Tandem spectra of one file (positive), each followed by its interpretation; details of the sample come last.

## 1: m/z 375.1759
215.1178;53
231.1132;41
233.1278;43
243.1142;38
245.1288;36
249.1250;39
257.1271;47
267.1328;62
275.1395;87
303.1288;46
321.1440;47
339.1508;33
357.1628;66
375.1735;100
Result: Ion C16H27N2O8+, likely [M+H]+ of C16H26N2O8; structure open. Confidence 0.95. RT = 2.6 min.
Peak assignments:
- 375.1735 = precursor
- 357.1628 = C16H25N2O7+ loss of H2O
- 321.1440 = C16H21N2O5+ loss of 3 H2O
- 303.1288 = C13H21NO7+•
- 275.1395 = C15H19N2O3+
- 267.1328 = C13H19N2O4+
- 257.1271 = C15H17N2O2+
- 249.1250 = C13H17N2O3+
- 245.1288 = C14H17N2O2+
- 243.1142 = C14H15N2O2+
- 233.1278 = C13H17N2O2+
- 231.1132 = C13H15N2O2+
- 215.1178 = C13H15N2O+

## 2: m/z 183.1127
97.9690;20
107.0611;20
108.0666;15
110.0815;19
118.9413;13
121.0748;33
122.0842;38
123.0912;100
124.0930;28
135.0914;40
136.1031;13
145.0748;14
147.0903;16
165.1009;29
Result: Ion C9H15N2O2+, likely [M+H]+ of C9H14N2O2; structure open. Confidence 0.94. RT = 2.6 min.
Peak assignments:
- 165.1009 = C9H13N2O+ loss of H2O
- 147.0903 = C9H11N2+ loss of 2 H2O
- 135.0914 = C8H11N2+ loss of CH4O2
- 123.0912 = C7H11N2+ loss of C2H4O2
- 122.0842 = C7H10N2+•
- 121.0748 = C7H9N2+ loss of C2H6O2
- 107.0611 = C6H7N2+ loss of C3H8O2

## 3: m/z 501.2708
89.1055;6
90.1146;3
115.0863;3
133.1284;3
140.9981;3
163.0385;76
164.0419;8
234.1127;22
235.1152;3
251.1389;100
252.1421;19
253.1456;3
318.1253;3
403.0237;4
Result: Composition C26H37N4O6+; not identified further. Class: Cinnamic acids and derivatives. Confidence 1.00. RT = 2.7 min.
Peak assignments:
- 251.1389 = C13H19N2O3+
- 234.1127 = C13H16NO3+
- 163.0385 = C9H7O3+

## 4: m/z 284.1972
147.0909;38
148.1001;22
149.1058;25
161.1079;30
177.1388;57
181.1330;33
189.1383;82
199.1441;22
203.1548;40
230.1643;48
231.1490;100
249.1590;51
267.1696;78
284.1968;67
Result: Ion C14H26N3O3+, likely [M+H]+ of C14H25N3O3; structure open. Class: Diazines. Confidence 0.85. RT = 2.5 min.
Peak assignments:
- 284.1968 = precursor
- 267.1696 = C14H23N2O3+ loss of NH3
- 249.1590 = C14H21N2O2+ loss of H2O + NH3
- 231.1490 = C14H19N2O+ loss of 2 H2O + NH3
- 230.1643 = C14H20N3+ loss of 3 H2O
- 203.1548 = C13H19N2+ loss of CH7NO3
- 199.1441 = C10H19N2O2+ loss of C4H7NO
- 189.1383 = C12H17N2+ loss of C2H9NO3
- 181.1330 = C10H17N2O+
- 177.1388 = C11H17N2+
- 148.1001 = C9H12N2+•
- 147.0909 = C9H11N2+

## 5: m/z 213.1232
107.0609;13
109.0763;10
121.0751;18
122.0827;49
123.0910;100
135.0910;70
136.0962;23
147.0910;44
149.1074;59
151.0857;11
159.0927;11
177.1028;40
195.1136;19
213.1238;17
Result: Ion C10H17N2O3+, likely [M+H]+ of C10H16N2O3; structure open. Class: Diazines. Confidence 0.98. RT = 2.2 min.
Peak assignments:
- 213.1238 = precursor
- 195.1136 = C10H15N2O2+ loss of H2O
- 177.1028 = C10H13N2O+ loss of 2 H2O
- 159.0927 = C10H11N2+ loss of 3 H2O
- 151.0857 = C8H11N2O+ loss of C2H6O2
- 149.1074 = C9H13N2+ loss of CH2O2 + H2O
- 147.0910 = C9H11N2+ loss of CH6O3
- 135.0910 = C8H11N2+ loss of C2H6O3
- 123.0910 = C7H11N2+ loss of C3H6O3
- 122.0827 = C7H10N2+•
- 121.0751 = C7H9N2+ loss of C3H8O3
- 109.0763 = C6H9N2+
- 107.0609 = C6H7N2+
Structure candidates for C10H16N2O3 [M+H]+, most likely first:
- 4-(5,6-dimethylpyrazin-2-yl)butane-1,2,3-triol, Cc1ncc(CC(O)C(O)CO)nc1C 0.13
- Cc1cnc(C)c(CC(O)C(O)CO)n1 (in silico) 0.06
- Cc1cnc(CC(O)C(O)CO)c(C)n1 (in silico) 0.03
- none of these 0.78

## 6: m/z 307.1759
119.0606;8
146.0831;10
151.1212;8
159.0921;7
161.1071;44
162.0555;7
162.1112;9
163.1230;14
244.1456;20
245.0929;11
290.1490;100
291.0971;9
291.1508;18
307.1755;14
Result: Best ion formula, uncertain: C15H23N4O3+. Confidence 0.69. RT = 3.1 min.
Peak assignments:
- 307.1755 = precursor
- 290.1490 = C15H20N3O3+ loss of NH3
- 244.1456 = C14H18N3O+ loss of CH5NO2
- 163.1230 = C10H15N2+
- 162.0555 = C9H8NO2+
- 161.1071 = C10H13N2+
- 159.0921 = C10H11N2+
- 146.0831 = C9H10N2+•
- 119.0606 = C7H7N2+

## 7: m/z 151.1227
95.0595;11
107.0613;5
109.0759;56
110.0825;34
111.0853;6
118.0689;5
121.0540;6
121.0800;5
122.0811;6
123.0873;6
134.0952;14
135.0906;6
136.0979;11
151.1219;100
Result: Ion C9H15N2+, likely [M+H]+ of C9H14N2; structure open. Confidence 0.90. RT = 2.0 min.
Peak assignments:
- 151.1219 = precursor
- 135.0906 = C8H11N2+ loss of CH4
- 134.0952 = C9H12N+ loss of NH3
- 109.0759 = C6H9N2+ loss of C3H6
- 107.0613 = C6H7N2+ loss of C3H8
- 95.0595 = C5H7N2+ loss of C4H8

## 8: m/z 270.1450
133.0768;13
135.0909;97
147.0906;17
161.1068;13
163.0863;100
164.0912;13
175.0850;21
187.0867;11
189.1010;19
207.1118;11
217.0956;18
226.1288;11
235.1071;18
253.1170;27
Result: Ion C12H20N3O4+, likely [M+H]+ of C12H19N3O4; structure open. Confidence 0.86. RT = 1.8 min.
Peak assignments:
- 253.1170 = C12H17N2O4+ loss of NH3
- 235.1071 = C12H15N2O3+ loss of H2O + NH3
- 217.0956 = C12H13N2O2+ loss of 2 H2O + NH3
- 207.1118 = C11H15N2O2+ loss of CH5NO2
- 189.1010 = C11H13N2O+ loss of CH7NO3
- 187.0867 = C11H11N2O+ loss of CH9NO3
- 163.0863 = C9H11N2O+
- 161.1068 = C10H13N2+
- 147.0906 = C9H11N2+
- 135.0909 = C8H11N2+
- 133.0768 = C8H9N2+

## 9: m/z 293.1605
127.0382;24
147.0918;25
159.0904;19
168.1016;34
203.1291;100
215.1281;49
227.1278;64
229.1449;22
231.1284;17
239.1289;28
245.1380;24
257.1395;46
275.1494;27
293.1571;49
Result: Ion C14H21N4O3+, likely [M+H]+ of C14H20N4O3; structure open. Confidence 0.93. RT = 1.7 min.
Peak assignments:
- 275.1494 = C14H19N4O2+ loss of H2O
- 257.1395 = C14H17N4O+ loss of 2 H2O
- 245.1380 = C13H17N4O+ loss of CH4O2
- 239.1289 = C14H15N4+ loss of 3 H2O
- 229.1449 = C13H17N4+ loss of CH2O2 + H2O
- 227.1278 = C13H15N4+ loss of CH6O3
- 215.1281 = C12H15N4+ loss of C2H6O3
- 203.1291 = C11H15N4+ loss of C3H6O3
- 168.1016 = C9H14NO2+
- 159.0904 = C10H11N2+
- 147.0918 = C9H11N2+
- 127.0382 = C6H7O3+

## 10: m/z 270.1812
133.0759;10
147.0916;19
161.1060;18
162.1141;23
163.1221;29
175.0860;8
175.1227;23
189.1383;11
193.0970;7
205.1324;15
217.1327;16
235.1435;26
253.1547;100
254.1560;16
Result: Best ion formula, uncertain: C13H24N3O3+. Confidence 0.51. RT = 1.2 min.
Peak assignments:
- 253.1547 = C13H21N2O3+ loss of NH3
- 235.1435 = C13H19N2O2+ loss of H2O + NH3
- 217.1327 = C13H17N2O+ loss of 2 H2O + NH3
- 205.1324 = C12H17N2O+ loss of CH7NO2
- 193.0970 = C10H13N2O2+ loss of C3H11NO
- 189.1383 = C12H17N2+ loss of CH7NO3
- 175.1227 = C11H15N2+ loss of C2H9NO3
- 175.0860 = C10H11N2O+ loss of C3H13NO2
- 163.1221 = C10H15N2+
- 162.1141 = C10H14N2+•
- 161.1060 = C10H13N2+
- 147.0916 = C9H11N2+
- 133.0759 = C8H9N2+

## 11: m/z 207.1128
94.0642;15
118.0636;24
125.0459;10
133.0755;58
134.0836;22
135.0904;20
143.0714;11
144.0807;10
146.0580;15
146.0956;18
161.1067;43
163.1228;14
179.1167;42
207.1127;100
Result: Ion C11H15N2O2+, likely [M+H]+ of C11H14N2O2; structure open. Confidence 0.96. RT = 2.4 min.
Peak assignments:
- 207.1127 = precursor
- 179.1167 = C10H15N2O+ loss of CO
- 163.1228 = C10H15N2+ loss of CO2
- 161.1067 = C10H13N2+ loss of CH2O2
- 146.0956 = C10H12N+ loss of CH3NO2
- 144.0807 = C10H10N+ loss of CH5NO2
- 135.0904 = C8H11N2+ loss of C3H4O2
- 134.0836 = C8H10N2+•
- 133.0755 = C8H9N2+ loss of C3H6O2
- 125.0459 = C6H7NO2+•
- 94.0642 = C6H8N+

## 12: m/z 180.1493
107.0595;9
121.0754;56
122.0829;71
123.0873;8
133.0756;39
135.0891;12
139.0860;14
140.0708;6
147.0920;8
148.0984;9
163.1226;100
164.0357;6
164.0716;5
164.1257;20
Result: Ion C10H18N3+, likely [M+H]+ of C10H17N3; structure open. Confidence 0.92. RT = 2.2 min.
Peak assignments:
- 163.1226 = C10H15N2+ loss of NH3
- 122.0829 = C7H10N2+•
- 121.0754 = C7H9N2+ loss of C3H9N
- 107.0595 = C6H7N2+ loss of C4H11N

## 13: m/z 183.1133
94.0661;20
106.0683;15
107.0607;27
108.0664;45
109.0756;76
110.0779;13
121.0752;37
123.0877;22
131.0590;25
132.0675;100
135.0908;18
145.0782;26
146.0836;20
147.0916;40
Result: Ion C9H15N2O2+, likely [M+H]+ of C9H14N2O2; structure open. Class: Diazines. Confidence 0.93. RT = 3.0 min.
Peak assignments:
- 147.0916 = C9H11N2+ loss of 2 H2O
- 146.0836 = C9H10N2+•
- 135.0908 = C8H11N2+ loss of CH4O2
- 132.0675 = C8H8N2+•
- 131.0590 = C8H7N2+ loss of CH8O2
- 121.0752 = C7H9N2+ loss of C2H6O2
- 109.0756 = C6H9N2+ loss of C3H6O2
- 107.0607 = C6H7N2+ loss of C3H8O2
- 94.0661 = C6H8N+ loss of C3H7NO2

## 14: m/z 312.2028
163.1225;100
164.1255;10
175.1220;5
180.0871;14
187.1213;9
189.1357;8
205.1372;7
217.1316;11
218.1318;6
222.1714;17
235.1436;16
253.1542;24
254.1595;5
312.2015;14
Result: Level 4: C14H25N5O3 | [M+H]+. RT = 3.0 min.
Peak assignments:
- 312.2015 = precursor
- 253.1542 = C13H21N2O3+ loss of CH5N3
- 235.1436 = C13H19N2O2+ loss of CH7N3O
- 222.1714 = C11H20N5+ loss of C3H6O3
- 217.1316 = C11H15N5+•
- 180.0871 = C7H10N5O+
- 175.1220 = C11H15N2+
- 163.1225 = C10H15N2+

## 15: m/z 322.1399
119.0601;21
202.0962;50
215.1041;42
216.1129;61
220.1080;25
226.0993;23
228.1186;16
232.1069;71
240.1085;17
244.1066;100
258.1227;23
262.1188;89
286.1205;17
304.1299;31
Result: Ion C15H20N3O5+, likely [M+H]+ of C15H19N3O5; structure open. Confidence 0.95. RT = 2.6 min.
Peak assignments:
- 304.1299 = C15H18N3O4+ loss of H2O
- 286.1205 = C15H16N3O3+ loss of 2 H2O
- 262.1188 = C13H16N3O3+ loss of C2H4O2
- 258.1227 = C14H16N3O2+ loss of CH2O2 + H2O
- 244.1066 = C13H14N3O2+ loss of C2H6O3
- 240.1085 = C11H16N2O4+•
- 232.1069 = C12H14N3O2+ loss of C3H6O3
- 220.1080 = C11H14N3O2+
- 216.1129 = C12H14N3O+
- 215.1041 = C9H15N2O4+
- 202.0962 = C11H12N3O+
- 119.0601 = C7H7N2+

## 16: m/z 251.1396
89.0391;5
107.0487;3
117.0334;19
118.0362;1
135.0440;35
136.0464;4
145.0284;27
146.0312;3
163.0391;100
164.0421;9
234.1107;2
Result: Composition C13H19N2O3+; not identified further. Class: Cinnamic acids and derivatives. Confidence 1.00. RT = 2.7 min.
Peak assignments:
- 163.0391 = C9H7O3+ loss of C4H12N2
- 135.0440 = C8H7O2+
- 117.0334 = C8H5O+
- 89.0391 = C7H5+

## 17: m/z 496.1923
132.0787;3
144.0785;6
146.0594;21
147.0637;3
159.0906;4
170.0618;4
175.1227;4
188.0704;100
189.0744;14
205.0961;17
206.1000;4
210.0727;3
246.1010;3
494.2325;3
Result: Composition C22H30N3O10+; not identified further. Class: Carboxylic acids and derivatives. Confidence 0.91. RT = 2.4 min.
Peak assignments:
- 205.0961 = C11H13N2O2+
- 188.0704 = C11H10NO2+
- 175.1227 = C11H15N2+
- 159.0906 = C10H11N2+
- 146.0594 = C9H8NO+

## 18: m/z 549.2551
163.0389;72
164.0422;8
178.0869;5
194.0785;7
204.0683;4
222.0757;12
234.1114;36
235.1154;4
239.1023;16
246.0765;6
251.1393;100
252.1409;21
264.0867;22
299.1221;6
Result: Ion C26H37N4O9+, likely [M+H]+ of C26H36N4O9; structure open. Confidence 0.91. RT = 2.9 min.
Peak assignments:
- 299.1221 = C13H19N2O6+
- 264.0867 = C13H14NO5+
- 251.1393 = C13H19N2O3+
- 246.0765 = C13H12NO4+
- 239.1023 = C11H15N2O4+
- 234.1114 = C13H16NO3+
- 222.0757 = C11H12NO4+
- 178.0869 = C10H12NO2+
- 163.0389 = C9H7O3+

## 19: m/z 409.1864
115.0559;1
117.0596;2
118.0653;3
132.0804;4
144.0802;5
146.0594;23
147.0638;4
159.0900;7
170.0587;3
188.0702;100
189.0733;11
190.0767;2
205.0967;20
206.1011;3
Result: Composition C22H25N4O4+; not identified further. Class: Indoles and derivatives. Confidence 0.99. RT = 2.3 min.
Peak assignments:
- 205.0967 = C11H13N2O2+
- 188.0702 = C11H10NO2+
- 146.0594 = C9H8NO+
- 144.0802 = C10H10N+
- 132.0804 = C9H10N+
Structure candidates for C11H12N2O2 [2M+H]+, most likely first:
- Tryptophan, NC(Cc1c[nH]c2ccccc12)C(=O)O 0.30
- none of these 0.70

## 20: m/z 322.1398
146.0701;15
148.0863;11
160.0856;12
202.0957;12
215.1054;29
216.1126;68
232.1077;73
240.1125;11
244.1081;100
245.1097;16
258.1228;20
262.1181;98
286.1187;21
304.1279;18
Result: Ion C15H20N3O5+, likely [M+H]+ of C15H19N3O5; structure open. Confidence 0.98. RT = 2.7 min.
Peak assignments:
- 304.1279 = C15H18N3O4+ loss of H2O
- 286.1187 = C15H16N3O3+ loss of 2 H2O
- 262.1181 = C13H16N3O3+ loss of C2H4O2
- 258.1228 = C14H16N3O2+ loss of CH2O2 + H2O
- 244.1081 = C13H14N3O2+ loss of C2H6O3
- 240.1125 = C14H14N3O+ loss of CH6O4
- 232.1077 = C12H14N3O2+ loss of C3H6O3
- 216.1126 = C12H14N3O+
- 160.0856 = C9H10N3+
- 148.0863 = C8H10N3+
- 146.0701 = C8H8N3+

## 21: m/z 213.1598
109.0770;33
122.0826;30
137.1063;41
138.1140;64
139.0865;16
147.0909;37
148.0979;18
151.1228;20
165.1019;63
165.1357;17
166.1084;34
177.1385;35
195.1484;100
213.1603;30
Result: Composition C11H21N2O2+; not identified further. Class: Azoles. Confidence 0.99. RT = 1.6 min.
Peak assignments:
- 213.1603 = precursor
- 195.1484 = C11H19N2O+ loss of H2O
- 177.1385 = C11H17N2+ loss of 2 H2O
- 165.1019 = C9H13N2O+ loss of C2H8O
- 151.1228 = C9H15N2+ loss of C2H6O2
- 147.0909 = C9H11N2+ loss of C2H10O2
- 139.0865 = C7H11N2O+ loss of C4H10O
- 137.1063 = C8H13N2+ loss of C3H8O2
- 122.0826 = C7H10N2+•
- 109.0770 = C6H9N2+

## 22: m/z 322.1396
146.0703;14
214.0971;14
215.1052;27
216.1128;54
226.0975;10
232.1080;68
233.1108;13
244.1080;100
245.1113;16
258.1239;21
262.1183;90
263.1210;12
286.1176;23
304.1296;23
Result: Ion C15H20N3O5+, likely [M+H]+ of C15H19N3O5; structure open. Confidence 0.98. RT = 2.7 min.
Peak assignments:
- 304.1296 = C15H18N3O4+ loss of H2O
- 286.1176 = C15H16N3O3+ loss of 2 H2O
- 262.1183 = C13H16N3O3+ loss of C2H4O2
- 258.1239 = C14H16N3O2+ loss of CH2O2 + H2O
- 244.1080 = C13H14N3O2+ loss of C2H6O3
- 232.1080 = C12H14N3O2+ loss of C3H6O3
- 226.0975 = C13H12N3O+ loss of C2H8O4
- 216.1128 = C12H14N3O+
- 214.0971 = C12H12N3O+
- 146.0703 = C8H8N3+

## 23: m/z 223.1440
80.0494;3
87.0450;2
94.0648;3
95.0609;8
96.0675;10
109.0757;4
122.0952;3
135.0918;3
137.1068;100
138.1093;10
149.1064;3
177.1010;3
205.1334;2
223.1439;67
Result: Composition C12H19N2O2+; not identified further. Confidence 0.98. RT = 1.8 min.
Peak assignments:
- 223.1439 = precursor
- 137.1068 = C8H13N2+ loss of C4H6O2
- 109.0757 = C6H9N2+
- 95.0609 = C5H7N2+

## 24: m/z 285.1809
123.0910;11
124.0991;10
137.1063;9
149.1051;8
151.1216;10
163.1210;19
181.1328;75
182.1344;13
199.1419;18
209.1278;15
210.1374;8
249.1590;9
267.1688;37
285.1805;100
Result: Composition C14H25N2O4+; not identified further. Confidence 0.91. RT = 2.4 min.
Peak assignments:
- 285.1805 = precursor
- 267.1688 = C14H23N2O3+ loss of H2O
- 249.1590 = C14H21N2O2+ loss of 2 H2O
- 210.1374 = C11H18N2O2+•
- 209.1278 = C11H17N2O2+ loss of C3H8O2
- 181.1328 = C10H17N2O+
- 137.1063 = C8H13N2+
- 123.0910 = C7H11N2+

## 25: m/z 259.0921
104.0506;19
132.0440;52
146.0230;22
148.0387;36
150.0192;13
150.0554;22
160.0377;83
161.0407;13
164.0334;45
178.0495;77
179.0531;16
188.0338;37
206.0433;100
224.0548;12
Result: Composition C10H15N2O6+; not identified further. Confidence 0.99. RT = 1.4 min.
Peak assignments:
- 224.0548 = C10H10NO5+ loss of H2O + NH3
- 206.0433 = C10H8NO4+ loss of 2 H2O + NH3
- 188.0338 = C10H6NO3+ loss of H9NO3
- 178.0495 = C9H8NO3+ loss of CH7NO3
- 164.0334 = C8H6NO3+ loss of C2H9NO3
- 150.0554 = C8H8NO2+
- 150.0192 = C7H4NO3+
- 148.0387 = C8H6NO2+
- 132.0440 = C8H6NO+
- 104.0506 = C7H6N+

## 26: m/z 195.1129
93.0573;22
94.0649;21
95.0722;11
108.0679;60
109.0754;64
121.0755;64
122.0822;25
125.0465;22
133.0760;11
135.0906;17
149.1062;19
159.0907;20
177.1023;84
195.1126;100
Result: Composition C10H15N2O2+; not identified further. Class: Carboxylic acids and derivatives. Confidence 1.00. RT = 2.1 min.
Peak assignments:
- 195.1126 = precursor
- 177.1023 = C10H13N2O+ loss of H2O
- 159.0907 = C10H11N2+ loss of 2 H2O
- 149.1062 = C9H13N2+ loss of CH2O2
- 135.0906 = C8H11N2+ loss of C2H4O2
- 133.0760 = C8H9N2+ loss of C2H6O2
- 125.0465 = C6H7NO2+•
- 121.0755 = C7H9N2+ loss of C3H6O2
- 109.0754 = C6H9N2+ loss of C4H6O2
- 108.0679 = C6H8N2+•
- 94.0649 = C6H8N+
- 93.0573 = C6H7N+•

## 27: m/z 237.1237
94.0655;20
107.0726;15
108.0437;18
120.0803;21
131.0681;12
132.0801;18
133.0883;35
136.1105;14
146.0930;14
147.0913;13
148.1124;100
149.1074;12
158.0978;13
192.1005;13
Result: Best ion formula, uncertain: C12H17N2O3+. Confidence 0.81. RT = 2.3 min.
Peak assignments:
- 192.1005 = C11H14NO2+ loss of CH3NO
- 149.1074 = C9H13N2+ loss of C3H4O3
- 148.1124 = C10H14N+ loss of C2H3NO3
- 147.0913 = C9H11N2+ loss of C3H6O3
- 132.0801 = C9H10N+
- 120.0803 = C8H10N+
- 108.0437 = C6H6NO+
- 107.0726 = C7H9N+•
- 94.0655 = C6H8N+

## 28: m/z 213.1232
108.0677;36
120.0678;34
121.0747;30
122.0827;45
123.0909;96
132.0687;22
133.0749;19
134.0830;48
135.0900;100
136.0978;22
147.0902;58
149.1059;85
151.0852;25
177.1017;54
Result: Ion C10H17N2O3+, likely [M+H]+ of C10H16N2O3; structure open. Class: Diazines. Confidence 0.96. RT = 3.0 min.
Peak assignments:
- 177.1017 = C10H13N2O+ loss of 2 H2O
- 136.0978 = C5H14NO3+ loss of C5H3N
- 134.0830 = C8H10N2+•
- 133.0749 = C8H9N2+ loss of C2H8O3
- 132.0687 = C8H8N2+•
- 123.0909 = C7H11N2+ loss of C3H6O3
- 122.0827 = C7H10N2+•
- 121.0747 = C7H9N2+ loss of C3H8O3
- 120.0678 = C7H8N2+•
- 108.0677 = C6H8N2+•
Structure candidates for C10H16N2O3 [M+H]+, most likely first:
- 4-(5,6-dimethylpyrazin-2-yl)butane-1,2,3-triol, Cc1ncc(CC(O)C(O)CO)nc1C 0.13
- Cc1cnc(C)c(CC(O)C(O)CO)n1 (in silico) 0.06
- Cc1cnc(CC(O)C(O)CO)c(C)n1 (in silico) 0.03
- none of these 0.78

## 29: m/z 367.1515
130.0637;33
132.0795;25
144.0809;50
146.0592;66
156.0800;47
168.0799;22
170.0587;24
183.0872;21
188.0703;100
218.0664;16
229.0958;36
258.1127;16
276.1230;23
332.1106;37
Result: Level 3: C17H22N2O7 | [M+H]+ | 1-beta-D-Glucopyranosyl-L-tryptophan or isomer | NC(Cc1cn(C2OC(CO)C(O)C(O)C2O)c2ccccc12)C(=O)O. (Nucleosides, nucleotides, and analogues > Nucleoside and nucleotide analogues). RT = 2.4 min.
Peak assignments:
- 332.1106 = C17H18NO6+ loss of H2O + NH3
- 276.1230 = C15H18NO4+ loss of C2H5NO3
- 258.1127 = C15H16NO3+
- 229.0958 = C13H13N2O2+
- 218.0664 = C8H12NO6+
- 188.0703 = C11H10NO2+
- 183.0872 = C6H15O6+
- 170.0587 = C11H8NO+
- 168.0799 = C12H10N+
- 156.0800 = C11H10N+
- 146.0592 = C9H8NO+
- 144.0809 = C10H10N+
- 132.0795 = C9H10N+

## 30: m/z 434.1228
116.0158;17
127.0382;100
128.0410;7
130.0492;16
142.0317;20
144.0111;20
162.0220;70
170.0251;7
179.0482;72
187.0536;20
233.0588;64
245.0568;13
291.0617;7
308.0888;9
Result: Ion C16H24N3O9S+, likely [M+H]+ of C16H23N3O9S; structure open. Class: Carboxylic acids and derivatives. Confidence 0.96. RT = 1.7 min.
Peak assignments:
- 291.0617 = C13H11N2O6+
- 162.0220 = C5H8NO3S+
- 144.0111 = C5H6NO2S+
- 142.0317 = C6H8NOS+
- 130.0492 = C5H8NO3+
- 127.0382 = C6H7O3+
- 116.0158 = C4H6NOS+

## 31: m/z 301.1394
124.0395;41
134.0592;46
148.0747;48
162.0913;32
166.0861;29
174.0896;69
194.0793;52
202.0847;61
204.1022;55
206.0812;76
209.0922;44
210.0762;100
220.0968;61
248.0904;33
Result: Composition C13H21N2O6+; not identified further. Confidence 0.97. RT = 2.8 min.
Peak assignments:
- 248.0904 = C13H14NO4+ loss of 2 H2O + NH3
- 220.0968 = C12H14NO3+ loss of CH7NO3
- 210.0762 = C10H12NO4+ loss of C3H9NO2
- 209.0922 = C10H13N2O3+ loss of C3H8O3
- 206.0812 = C11H12NO3+ loss of C2H9NO3
- 204.1022 = C12H14NO2+ loss of CH7NO4
- 202.0847 = C12H12NO2+ loss of CH9NO4
- 166.0861 = C9H12NO2+
- 162.0913 = C10H12NO+
- 148.0747 = C9H10NO+
- 134.0592 = C8H8NO+
- 124.0395 = C6H6NO2+

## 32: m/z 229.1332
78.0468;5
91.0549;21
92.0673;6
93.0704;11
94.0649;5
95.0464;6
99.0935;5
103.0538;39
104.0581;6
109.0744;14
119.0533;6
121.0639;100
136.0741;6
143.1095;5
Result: Ion C14H17N2O+, likely [M+H]+ of C14H16N2O; structure open. Confidence 0.91. RT = 1.8 min.
Peak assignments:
- 121.0639 = C8H9O+
- 103.0538 = C8H7+
- 94.0649 = C6H8N+
- 93.0704 = C7H9+
- 91.0549 = C7H7+
Structure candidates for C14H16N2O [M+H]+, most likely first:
- 4-[2-(pyridin-2-ylmethylamino)ethyl]phenol, Oc1ccc(CCNCc2ccccn2)cc1 0.07
- 4-[2-(pyridin-4-ylmethylamino)ethyl]phenol, Oc1ccc(CCNCc2ccncc2)cc1 0.07
- none of these 0.86

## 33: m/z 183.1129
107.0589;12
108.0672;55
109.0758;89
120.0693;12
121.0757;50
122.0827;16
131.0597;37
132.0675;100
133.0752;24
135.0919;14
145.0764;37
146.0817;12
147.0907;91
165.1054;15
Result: Ion C9H15N2O2+, likely [M+H]+ of C9H14N2O2; structure open. Class: Diazines. Confidence 0.96. RT = 3.1 min.
Peak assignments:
- 147.0907 = C9H11N2+ loss of 2 H2O
- 135.0919 = C8H11N2+ loss of CH4O2
- 133.0752 = C8H9N2+ loss of CH6O2
- 132.0675 = C8H8N2+•
- 131.0597 = C8H7N2+ loss of CH8O2
- 122.0827 = C7H10N2+•
- 121.0757 = C7H9N2+ loss of C2H6O2
- 120.0693 = C7H8N2+•
- 109.0758 = C6H9N2+ loss of C3H6O2
- 108.0672 = C6H8N2+•

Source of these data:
Organism: Solanum tuberosum
Instrument: maXis Impact
Preparation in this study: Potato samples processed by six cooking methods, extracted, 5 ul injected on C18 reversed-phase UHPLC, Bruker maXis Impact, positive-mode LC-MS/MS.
Sample metadata: strain: Purple Majesty; treatment: Chips; method: C18 reversed-phase, positive polarity, maXis Impact; flesh color: Purple; material: potato tuber
Dataset: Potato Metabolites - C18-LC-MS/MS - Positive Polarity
